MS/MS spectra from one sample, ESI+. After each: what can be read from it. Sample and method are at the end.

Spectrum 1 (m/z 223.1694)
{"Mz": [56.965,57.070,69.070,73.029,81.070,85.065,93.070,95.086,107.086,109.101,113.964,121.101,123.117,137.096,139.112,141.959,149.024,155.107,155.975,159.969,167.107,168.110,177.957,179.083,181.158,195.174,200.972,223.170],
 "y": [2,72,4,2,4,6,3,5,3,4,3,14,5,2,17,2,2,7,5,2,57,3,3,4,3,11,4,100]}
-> Ion formula C14H23O2+; adduct and structure open. (p = 0.99). tR 4.0 min.
Peak assignments: m/z 57.070 C4H9+ | m/z 69.070 C5H9+ | m/z 81.070 C6H9+ | m/z 85.065 C5H9O+ | m/z 95.086 C7H11+ | m/z 109.101 C8H13+ | m/z 121.101 C9H13+ | m/z 123.117 C9H15+ | m/z 139.112 C9H15O+ loss of C5H8O | m/z 155.107 C9H15O2+ loss of C5H8 | m/z 167.107 C10H15O2+ loss of C4H8 | m/z 195.174 C13H23O+ loss of CO | m/z 223.170 precursor

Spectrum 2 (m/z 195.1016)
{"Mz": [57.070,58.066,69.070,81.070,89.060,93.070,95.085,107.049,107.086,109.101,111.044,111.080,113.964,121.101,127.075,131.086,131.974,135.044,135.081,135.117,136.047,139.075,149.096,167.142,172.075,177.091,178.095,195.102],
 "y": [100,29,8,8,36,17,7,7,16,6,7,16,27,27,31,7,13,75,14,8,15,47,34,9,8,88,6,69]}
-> Ion formula C11H15O3+; adduct and structure open. (p = 1.00). tR 3.5 min.
Peak assignments: m/z 57.070 C4H9+ | m/z 69.070 C5H9+ | m/z 81.070 C6H9+ | m/z 93.070 C7H9+ | m/z 95.085 C7H11+ | m/z 107.049 C7H7O+ loss of C4H8O2 | m/z 107.086 C8H11+ loss of C3H4O3 | m/z 109.101 C8H13+ loss of C3H2O3 | m/z 111.044 C6H7O2+ loss of C5H8O | m/z 111.080 C7H11O+ loss of C4H4O2 | m/z 121.101 C9H13+ loss of C2H2O3 | m/z 127.075 C7H11O2+ loss of C4H4O | m/z 131.086 C10H11+ loss of CH2O2 + H2O | m/z 135.044 C8H7O2+ loss of C3H8O | m/z 135.081 C9H11O+ loss of C2H4O2 | m/z 139.075 C8H11O2+ loss of C3H4O | m/z 149.096 C10H13O+ loss of CH2O2 | m/z 177.091 C11H13O2+ loss of H2O | m/z 195.102 precursor

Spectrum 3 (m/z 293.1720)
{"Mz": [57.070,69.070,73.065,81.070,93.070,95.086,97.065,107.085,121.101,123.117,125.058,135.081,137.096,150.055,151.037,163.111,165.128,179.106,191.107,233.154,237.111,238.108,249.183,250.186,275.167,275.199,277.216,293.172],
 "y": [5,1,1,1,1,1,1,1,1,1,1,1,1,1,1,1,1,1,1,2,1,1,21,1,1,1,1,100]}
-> Likely formula C15H26O4 ([M+Na]+, ion C15H26NaO4+). (p = 0.97). tR 3.8 min.
Peak assignments: m/z 57.070 C4H9+ | m/z 81.070 C6H9+ | m/z 95.086 C7H11+ | m/z 163.111 C9H16NaO+ | m/z 233.154 C15H21O2+ loss of H5NaO2 | m/z 237.111 C11H18NaO4+ loss of C4H8 | m/z 249.183 C14H26NaO2+ loss of CO2 | m/z 293.172 precursor

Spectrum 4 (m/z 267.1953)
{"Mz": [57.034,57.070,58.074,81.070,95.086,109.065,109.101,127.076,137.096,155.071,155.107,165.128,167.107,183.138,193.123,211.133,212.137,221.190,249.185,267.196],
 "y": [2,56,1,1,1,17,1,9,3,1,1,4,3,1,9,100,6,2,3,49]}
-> Ion formula C16H27O3+; adduct and structure open. (p = 0.99). tR 4.1 min.
Peak assignments: m/z 57.070 C4H9+ | m/z 109.065 C7H9O+ | m/z 127.076 C7H11O2+ | m/z 165.128 C11H17O+ | m/z 193.123 C12H17O2+ loss of C4H10O | m/z 211.133 C12H19O3+ loss of C4H8 | m/z 267.196 precursor

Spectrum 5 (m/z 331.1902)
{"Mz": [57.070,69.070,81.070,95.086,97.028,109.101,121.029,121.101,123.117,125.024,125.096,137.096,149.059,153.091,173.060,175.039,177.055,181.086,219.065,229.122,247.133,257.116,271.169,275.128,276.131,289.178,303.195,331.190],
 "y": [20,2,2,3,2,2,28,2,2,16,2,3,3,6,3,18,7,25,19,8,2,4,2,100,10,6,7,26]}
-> Likely formula C20H26O4 ([M+H]+, ion C20H27O4+). (p = 0.98). tR 4.1 min.
Peak assignments: m/z 57.070 C4H9+ | m/z 121.029 C7H5O2+ | m/z 125.024 C6H5O3+ | m/z 153.091 C9H13O2+ | m/z 175.039 C10H7O3+ | m/z 177.055 C10H9O3+ | m/z 181.086 C10H13O3+ | m/z 219.065 C12H11O4+ | m/z 229.122 C15H17O2+ | m/z 275.128 C16H19O4+ loss of C4H8 | m/z 303.195 C19H27O3+ loss of CO | m/z 331.190 precursor

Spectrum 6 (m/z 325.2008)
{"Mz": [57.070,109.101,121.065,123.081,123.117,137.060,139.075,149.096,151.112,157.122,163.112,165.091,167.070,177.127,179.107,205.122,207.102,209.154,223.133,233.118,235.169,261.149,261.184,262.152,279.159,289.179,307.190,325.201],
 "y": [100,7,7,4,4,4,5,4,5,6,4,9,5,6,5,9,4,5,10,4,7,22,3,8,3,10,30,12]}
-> Ion formula C18H29O5+; adduct and structure open. (p = 1.00). tR 3.3 min.
Peak assignments: m/z 57.070 C4H9+ | m/z 109.101 C8H13+ | m/z 121.065 C8H9O+ | m/z 139.075 C8H11O2+ | m/z 149.096 C10H13O+ | m/z 151.112 C10H15O+ | m/z 157.122 C9H17O2+ | m/z 163.112 C11H15O+ | m/z 165.091 C10H13O2+ | m/z 167.070 C9H11O3+ | m/z 177.127 C12H17O+ | m/z 179.107 C11H15O2+ | m/z 205.122 C13H17O2+ | m/z 209.154 C13H21O2+ | m/z 223.133 C13H19O3+ | m/z 235.169 C15H23O2+ loss of C3H6O3 | m/z 261.149 C16H21O3+ loss of C2H8O2 | m/z 289.179 C18H25O3+ loss of 2 H2O | m/z 307.190 C18H27O4+ loss of H2O | m/z 325.201 precursor

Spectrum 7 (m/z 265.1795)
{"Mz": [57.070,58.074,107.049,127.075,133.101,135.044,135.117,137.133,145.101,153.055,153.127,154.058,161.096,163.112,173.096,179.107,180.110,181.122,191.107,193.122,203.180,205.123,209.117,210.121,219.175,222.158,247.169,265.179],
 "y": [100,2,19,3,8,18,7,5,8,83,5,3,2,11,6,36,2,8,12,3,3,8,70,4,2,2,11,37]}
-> Ion formula C16H25O3+; adduct and structure open. (p = 0.99). tR 4.0 min.
Peak assignments: m/z 57.070 C4H9+ | m/z 107.049 C7H7O+ | m/z 133.101 C10H13+ | m/z 135.044 C8H7O2+ | m/z 135.117 C10H15+ | m/z 137.133 C10H17+ | m/z 145.101 C11H13+ | m/z 153.055 C8H9O3+ | m/z 153.127 C10H17O+ | m/z 163.112 C11H15O+ | m/z 179.107 C11H15O2+ loss of C5H10O | m/z 181.122 C11H17O2+ loss of C5H8O | m/z 191.107 C12H15O2+ loss of C4H10O | m/z 205.123 C13H17O2+ loss of C3H8O | m/z 209.117 C12H17O3+ loss of C4H8 | m/z 247.169 C16H23O2+ loss of H2O | m/z 265.179 precursor

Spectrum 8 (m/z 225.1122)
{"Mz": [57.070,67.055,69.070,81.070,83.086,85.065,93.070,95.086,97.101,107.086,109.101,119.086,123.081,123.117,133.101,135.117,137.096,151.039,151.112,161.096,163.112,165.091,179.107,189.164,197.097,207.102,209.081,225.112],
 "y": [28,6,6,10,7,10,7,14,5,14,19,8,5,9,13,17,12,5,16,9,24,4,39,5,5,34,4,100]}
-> Ion formula C12H17O4+; adduct and structure open. (p = 1.00). tR 3.9 min.
Peak assignments: m/z 57.070 C4H9+ | m/z 67.055 C5H7+ | m/z 69.070 C5H9+ | m/z 81.070 C6H9+ | m/z 83.086 C6H11+ | m/z 85.065 C5H9O+ | m/z 93.070 C7H9+ | m/z 95.086 C7H11+ | m/z 97.101 C7H13+ | m/z 107.086 C8H11+ | m/z 109.101 C8H13+ | m/z 119.086 C9H11+ | m/z 123.081 C8H11O+ | m/z 123.117 C9H15+ | m/z 133.101 C10H13+ loss of C2H4O4 | m/z 135.117 C10H15+ loss of C2H2O4 | m/z 137.096 C9H13O+ loss of C3H4O3 | m/z 151.039 C8H7O3+ loss of C4H10O | m/z 151.112 C10H15O+ loss of C2H2O3 | m/z 161.096 C11H13O+ loss of CH2O2 + H2O | m/z 163.112 C11H15O+ loss of CH2O3 | m/z 165.091 C10H13O2+ loss of C2H4O2 | m/z 179.107 C11H15O2+ loss of CH2O2 | m/z 207.102 C12H15O3+ loss of H2O | m/z 209.081 C11H13O4+ loss of CH4 | m/z 225.112 precursor

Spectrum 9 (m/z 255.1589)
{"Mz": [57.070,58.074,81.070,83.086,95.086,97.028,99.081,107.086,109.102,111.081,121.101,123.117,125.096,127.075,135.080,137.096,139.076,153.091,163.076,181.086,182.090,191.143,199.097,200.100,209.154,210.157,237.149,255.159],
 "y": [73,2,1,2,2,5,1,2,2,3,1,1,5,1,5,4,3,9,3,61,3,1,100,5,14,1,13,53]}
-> Ion formula C14H23O4+; adduct and structure open. (p = 1.00). tR 3.3 min.
Peak assignments: m/z 57.070 C4H9+ | m/z 97.028 C5H5O2+ | m/z 125.096 C8H13O+ | m/z 135.080 C9H11O+ | m/z 153.091 C9H13O2+ | m/z 181.086 C10H13O3+ loss of C4H10O | m/z 199.097 C10H15O4+ loss of C4H8 | m/z 209.154 C13H21O2+ loss of CH2O2 | m/z 237.149 C14H21O3+ loss of H2O | m/z 255.159 precursor

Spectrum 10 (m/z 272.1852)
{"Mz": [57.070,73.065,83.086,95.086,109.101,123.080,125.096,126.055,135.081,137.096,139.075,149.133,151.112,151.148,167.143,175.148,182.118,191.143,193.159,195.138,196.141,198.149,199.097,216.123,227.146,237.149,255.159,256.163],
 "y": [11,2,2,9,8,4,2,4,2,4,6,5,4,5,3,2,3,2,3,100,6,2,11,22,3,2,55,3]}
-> Ion formula C14H26NO4+; adduct and structure open. (p = 1.00). tR 3.4 min.
Peak assignments: m/z 57.070 C4H9+ | m/z 95.086 C7H11+ | m/z 109.101 C8H13+ | m/z 139.075 C8H11O2+ | m/z 149.133 C11H17+ | m/z 151.112 C10H15O+ | m/z 151.148 C11H19+ | m/z 195.138 C12H19O2+ loss of C2H7NO2 | m/z 199.097 C10H15O4+ loss of C4H11N | m/z 216.123 C10H18NO4+ loss of C4H8 | m/z 255.159 C14H23O4+ loss of NH3

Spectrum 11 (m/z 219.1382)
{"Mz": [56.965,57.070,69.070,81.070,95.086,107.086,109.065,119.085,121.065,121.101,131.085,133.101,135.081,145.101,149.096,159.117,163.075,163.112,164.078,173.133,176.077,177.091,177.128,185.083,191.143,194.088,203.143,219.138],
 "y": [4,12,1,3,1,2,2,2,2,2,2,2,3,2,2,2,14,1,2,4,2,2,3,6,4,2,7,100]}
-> Ion formula C14H19O2+; adduct and structure open. (p = 0.99). tR 3.6 min.
Peak assignments: m/z 57.070 C4H9+ | m/z 69.070 C5H9+ | m/z 81.070 C6H9+ | m/z 95.086 C7H11+ | m/z 107.086 C8H11+ | m/z 109.065 C7H9O+ | m/z 119.085 C9H11+ | m/z 121.065 C8H9O+ loss of C6H10O | m/z 121.101 C9H13+ loss of C5H6O2 | m/z 131.085 C10H11+ loss of C4H8O2 | m/z 133.101 C10H13+ loss of C4H6O2 | m/z 135.081 C9H11O+ loss of C5H8O | m/z 145.101 C11H13+ loss of C3H6O2 | m/z 149.096 C10H13O+ loss of C4H6O | m/z 159.117 C12H15+ loss of C2H4O2 | m/z 163.075 C10H11O2+ loss of C4H8 | m/z 163.112 C11H15O+ loss of C3H4O | m/z 173.133 C13H17+ loss of CH2O2 | m/z 177.091 C11H13O2+ loss of C3H6 | m/z 177.128 C12H17O+ loss of C2H2O | m/z 191.143 C13H19O+ loss of CO | m/z 219.138 precursor

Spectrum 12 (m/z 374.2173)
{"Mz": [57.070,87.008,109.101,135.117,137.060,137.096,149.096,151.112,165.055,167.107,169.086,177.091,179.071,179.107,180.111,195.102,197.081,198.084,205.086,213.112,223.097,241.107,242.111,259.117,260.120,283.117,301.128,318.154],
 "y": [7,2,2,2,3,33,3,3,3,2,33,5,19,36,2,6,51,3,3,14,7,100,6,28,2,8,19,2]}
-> Likely formula C18H28O7 ([M+NH4]+, ion C18H32NO7+). (p = 1.00). tR 3.9 min.
Peak assignments: m/z 57.070 C4H9+ | m/z 137.096 C9H13O+ | m/z 169.086 C9H13O3+ | m/z 177.091 C11H13O2+ | m/z 179.071 C10H11O3+ | m/z 179.107 C11H15O2+ | m/z 195.102 C11H15O3+ | m/z 197.081 C10H13O4+ | m/z 213.112 C11H17O4+ | m/z 241.107 C12H17O5+ | m/z 259.117 C12H19O6+ | m/z 301.128 C14H21O7+ loss of C4H11N

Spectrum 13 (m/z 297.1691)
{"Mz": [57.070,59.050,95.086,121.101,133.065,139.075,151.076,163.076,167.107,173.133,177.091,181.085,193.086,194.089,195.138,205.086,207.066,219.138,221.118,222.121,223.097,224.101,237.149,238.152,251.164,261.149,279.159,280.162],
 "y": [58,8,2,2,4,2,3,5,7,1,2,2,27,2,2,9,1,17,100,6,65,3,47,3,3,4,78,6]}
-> Likely formula C16H24O5 ([M+H]+, ion C16H25O5+). (p = 0.95). tR 3.2 min.
Peak assignments: m/z 57.070 C4H9+ | m/z 59.050 C3H7O+ | m/z 133.065 C9H9O+ | m/z 163.076 C10H11O2+ | m/z 167.107 C10H15O2+ | m/z 193.086 C11H13O3+ | m/z 219.138 C14H19O2+ loss of C2H6O3 | m/z 221.118 C13H17O3+ loss of C3H8O2 | m/z 223.097 C12H15O4+ loss of C4H10O | m/z 237.149 C14H21O3+ loss of C2H4O2 | m/z 261.149 C16H21O3+ loss of 2 H2O | m/z 279.159 C16H23O4+ loss of H2O

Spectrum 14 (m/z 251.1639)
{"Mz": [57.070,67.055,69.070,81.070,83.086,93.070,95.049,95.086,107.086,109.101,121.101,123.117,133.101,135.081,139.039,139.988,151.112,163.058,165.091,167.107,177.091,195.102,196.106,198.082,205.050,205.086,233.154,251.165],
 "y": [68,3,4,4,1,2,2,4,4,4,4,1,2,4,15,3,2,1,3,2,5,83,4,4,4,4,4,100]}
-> Likely formula C15H22O3 ([M+H]+, ion C15H23O3+). (p = 0.94). tR 3.9 min.
Structure candidates for C15H22O3 [M+H]+, most likely first: 3,5-Di-Tert-Butyl-4-Hydroxybenzoic Acid, CC(C)(C)c1cc(C(=O)O)cc(C(C)(C)C)c1O 0.30 | other 0.70
Peak assignments: m/z 57.070 C4H9+ | m/z 69.070 C5H9+ | m/z 81.070 C6H9+ | m/z 95.086 C7H11+ | m/z 107.086 C8H11+ | m/z 109.101 C8H13+ | m/z 121.101 C9H13+ | m/z 135.081 C9H11O+ | m/z 139.039 C7H7O3+ | m/z 165.091 C10H13O2+ loss of C5H10O | m/z 177.091 C11H13O2+ loss of C4H10O | m/z 195.102 C11H15O3+ loss of C4H8 | m/z 233.154 C15H21O2+ loss of H2O | m/z 251.165 precursor

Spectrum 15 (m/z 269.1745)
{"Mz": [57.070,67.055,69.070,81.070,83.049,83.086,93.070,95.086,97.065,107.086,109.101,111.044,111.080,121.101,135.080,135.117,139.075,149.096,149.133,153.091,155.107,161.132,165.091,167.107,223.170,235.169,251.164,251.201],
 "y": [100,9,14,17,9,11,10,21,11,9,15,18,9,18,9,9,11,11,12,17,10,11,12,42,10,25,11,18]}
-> Ion formula C15H25O4+; adduct and structure open. (p = 1.00). tR 3.4 min.
Peak assignments: m/z 57.070 C4H9+ | m/z 67.055 C5H7+ | m/z 69.070 C5H9+ | m/z 81.070 C6H9+ | m/z 83.049 C5H7O+ | m/z 83.086 C6H11+ | m/z 93.070 C7H9+ | m/z 95.086 C7H11+ | m/z 97.065 C6H9O+ | m/z 107.086 C8H11+ | m/z 109.101 C8H13+ | m/z 111.044 C6H7O2+ | m/z 111.080 C7H11O+ | m/z 121.101 C9H13+ | m/z 135.080 C9H11O+ | m/z 135.117 C10H15+ | m/z 139.075 C8H11O2+ | m/z 149.096 C10H13O+ | m/z 149.133 C11H17+ | m/z 153.091 C9H13O2+ | m/z 155.107 C9H15O2+ | m/z 161.132 C12H17+ | m/z 165.091 C10H13O2+ | m/z 167.107 C10H15O2+ | m/z 223.170 C14H23O2+ loss of CH2O2 | m/z 251.164 C15H23O3+ loss of H2O

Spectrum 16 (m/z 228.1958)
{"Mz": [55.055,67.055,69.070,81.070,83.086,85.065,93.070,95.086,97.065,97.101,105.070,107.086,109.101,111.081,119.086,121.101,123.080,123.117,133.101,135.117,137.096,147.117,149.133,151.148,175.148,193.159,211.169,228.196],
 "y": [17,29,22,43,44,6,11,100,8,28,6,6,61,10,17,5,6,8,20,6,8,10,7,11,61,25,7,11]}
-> Ion formula C13H26NO2+; adduct and structure open. (p = 1.00). tR 3.3 min.
Peak assignments: m/z 55.055 C4H7+ | m/z 67.055 C5H7+ | m/z 69.070 C5H9+ | m/z 81.070 C6H9+ | m/z 83.086 C6H11+ | m/z 85.065 C5H9O+ | m/z 93.070 C7H9+ | m/z 95.086 C7H11+ | m/z 97.065 C6H9O+ | m/z 97.101 C7H13+ | m/z 105.070 C8H9+ | m/z 107.086 C8H11+ | m/z 109.101 C8H13+ | m/z 111.081 C7H11O+ | m/z 119.086 C9H11+ | m/z 121.101 C9H13+ | m/z 123.080 C8H11O+ | m/z 123.117 C9H15+ | m/z 133.101 C10H13+ loss of C3H13NO2 | m/z 135.117 C10H15+ loss of C3H11NO2 | m/z 147.117 C11H15+ loss of C2H11NO2 | m/z 149.133 C11H17+ loss of C2H9NO2 | m/z 151.148 C11H19+ loss of C2H7NO2 | m/z 175.148 C13H19+ loss of 2 H2O + NH3 | m/z 193.159 C13H21O+ loss of H2O + NH3 | m/z 211.169 C13H23O2+ loss of NH3 | m/z 228.196 precursor

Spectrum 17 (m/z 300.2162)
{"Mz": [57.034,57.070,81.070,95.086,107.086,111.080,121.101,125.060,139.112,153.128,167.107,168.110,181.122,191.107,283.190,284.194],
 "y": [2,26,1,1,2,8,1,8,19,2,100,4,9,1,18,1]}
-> Ion formula C16H30NO4+; adduct and structure open. (p = 1.00). tR 3.9 min.
Peak assignments: m/z 57.070 C4H9+ | m/z 111.080 C7H11O+ | m/z 125.060 C7H9O2+ | m/z 139.112 C9H15O+ | m/z 167.107 C10H15O2+ | m/z 181.122 C11H17O2+ | m/z 283.190 C16H27O4+ loss of NH3

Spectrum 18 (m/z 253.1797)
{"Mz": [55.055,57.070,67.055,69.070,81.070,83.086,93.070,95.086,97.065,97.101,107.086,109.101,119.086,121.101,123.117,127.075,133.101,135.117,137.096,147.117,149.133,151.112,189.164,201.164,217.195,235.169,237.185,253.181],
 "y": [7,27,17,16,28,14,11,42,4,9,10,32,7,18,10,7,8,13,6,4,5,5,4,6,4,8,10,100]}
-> Ion formula C15H25O3+; adduct and structure open. (p = 0.94). tR 3.7 min.
Peak assignments: m/z 55.055 C4H7+ | m/z 57.070 C4H9+ | m/z 67.055 C5H7+ | m/z 69.070 C5H9+ | m/z 81.070 C6H9+ | m/z 83.086 C6H11+ | m/z 93.070 C7H9+ | m/z 95.086 C7H11+ | m/z 97.065 C6H9O+ | m/z 97.101 C7H13+ | m/z 107.086 C8H11+ | m/z 109.101 C8H13+ | m/z 119.086 C9H11+ | m/z 121.101 C9H13+ | m/z 123.117 C9H15+ | m/z 127.075 C7H11O2+ | m/z 133.101 C10H13+ | m/z 135.117 C10H15+ | m/z 137.096 C9H13O+ | m/z 147.117 C11H15+ | m/z 149.133 C11H17+ | m/z 151.112 C10H15O+ | m/z 189.164 C14H21+ loss of CH2O2 + H2O | m/z 235.169 C15H23O2+ loss of H2O | m/z 253.181 precursor

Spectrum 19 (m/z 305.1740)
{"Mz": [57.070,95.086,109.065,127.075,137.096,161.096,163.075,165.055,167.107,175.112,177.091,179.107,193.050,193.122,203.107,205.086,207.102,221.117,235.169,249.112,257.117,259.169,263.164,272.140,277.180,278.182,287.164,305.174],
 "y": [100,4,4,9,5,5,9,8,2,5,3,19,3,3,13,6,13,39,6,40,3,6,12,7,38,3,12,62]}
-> Ion formula probably C18H25O4+. (p = 0.82). tR 4.0 min.
Peak assignments: m/z 57.070 C4H9+ | m/z 95.086 C7H11+ | m/z 109.065 C7H9O+ | m/z 127.075 C7H11O2+ | m/z 137.096 C9H13O+ | m/z 161.096 C11H13O+ | m/z 163.075 C10H11O2+ | m/z 165.055 C9H9O3+ | m/z 175.112 C12H15O+ | m/z 179.107 C11H15O2+ | m/z 203.107 C13H15O2+ | m/z 205.086 C12H13O3+ | m/z 207.102 C12H15O3+ loss of C6H10O | m/z 221.117 C13H17O3+ loss of C5H8O | m/z 235.169 C15H23O2+ loss of C3H2O2 | m/z 249.112 C14H17O4+ loss of C4H8 | m/z 259.169 C17H23O2+ loss of CH2O2 | m/z 263.164 C16H23O3+ loss of C2H2O | m/z 277.180 C17H25O3+ loss of CO | m/z 287.164 C18H23O3+ loss of H2O | m/z 305.174 precursor

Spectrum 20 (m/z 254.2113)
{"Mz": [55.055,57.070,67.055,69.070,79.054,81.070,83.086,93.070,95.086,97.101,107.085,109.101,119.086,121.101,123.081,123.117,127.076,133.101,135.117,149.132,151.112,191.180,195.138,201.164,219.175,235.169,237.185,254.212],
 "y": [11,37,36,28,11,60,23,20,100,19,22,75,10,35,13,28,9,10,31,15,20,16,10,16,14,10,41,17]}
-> Ion formula C15H28NO2+; adduct and structure open. (p = 1.00). tR 3.7 min.
Peak assignments: m/z 55.055 C4H7+ | m/z 57.070 C4H9+ | m/z 67.055 C5H7+ | m/z 69.070 C5H9+ | m/z 79.054 C6H7+ | m/z 81.070 C6H9+ | m/z 83.086 C6H11+ | m/z 93.070 C7H9+ | m/z 95.086 C7H11+ | m/z 97.101 C7H13+ | m/z 107.085 C8H11+ | m/z 109.101 C8H13+ | m/z 119.086 C9H11+ | m/z 121.101 C9H13+ | m/z 123.081 C8H11O+ | m/z 123.117 C9H15+ | m/z 127.076 C7H11O2+ | m/z 133.101 C10H13+ | m/z 135.117 C10H15+ | m/z 149.132 C11H17+ | m/z 151.112 C10H15O+ | m/z 191.180 C14H23+ loss of CH5NO2 | m/z 195.138 C12H19O2+ loss of C3H9N | m/z 201.164 C15H21+ loss of 2 H2O + NH3 | m/z 219.175 C15H23O+ loss of H2O + NH3 | m/z 237.185 C15H25O2+ loss of NH3 | m/z 254.212 precursor

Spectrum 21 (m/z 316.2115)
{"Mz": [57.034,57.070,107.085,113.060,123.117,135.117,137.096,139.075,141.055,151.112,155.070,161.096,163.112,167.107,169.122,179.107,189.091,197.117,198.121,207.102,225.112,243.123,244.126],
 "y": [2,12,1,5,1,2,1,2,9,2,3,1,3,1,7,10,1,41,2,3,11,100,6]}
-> Likely formula C16H26O5 ([M+NH4]+, ion C16H30NO5+). (p = 0.97). tR 3.9 min.
Peak assignments: m/z 57.070 C4H9+ | m/z 113.060 C6H9O2+ | m/z 141.055 C7H9O3+ | m/z 169.122 C10H17O2+ | m/z 197.117 C11H17O3+ | m/z 243.123 C12H19O5+ loss of C4H11N

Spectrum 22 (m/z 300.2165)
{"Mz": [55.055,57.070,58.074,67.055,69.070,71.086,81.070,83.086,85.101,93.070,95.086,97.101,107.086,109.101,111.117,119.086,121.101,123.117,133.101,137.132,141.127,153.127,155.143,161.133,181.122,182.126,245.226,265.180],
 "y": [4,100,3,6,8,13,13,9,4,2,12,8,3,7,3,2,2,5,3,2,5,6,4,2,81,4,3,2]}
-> Likely formula C16H26O4 ([M+NH4]+, ion C16H30NO4+). (p = 0.93). tR 4.1 min.
Peak assignments: m/z 57.070 C4H9+ | m/z 67.055 C5H7+ | m/z 69.070 C5H9+ | m/z 71.086 C5H11+ | m/z 81.070 C6H9+ | m/z 83.086 C6H11+ | m/z 95.086 C7H11+ | m/z 97.101 C7H13+ | m/z 109.101 C8H13+ | m/z 123.117 C9H15+ | m/z 141.127 C9H17O+ | m/z 153.127 C10H17O+ | m/z 155.143 C10H19O+ | m/z 181.122 C11H17O2+

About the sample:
Source given for the study: environmental samples
Acquired on: Q Exactive
Preparation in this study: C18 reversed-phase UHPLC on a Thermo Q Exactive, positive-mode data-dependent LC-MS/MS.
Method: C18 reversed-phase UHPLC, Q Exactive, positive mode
Data set: EMP 500 Metabolomics
Tags: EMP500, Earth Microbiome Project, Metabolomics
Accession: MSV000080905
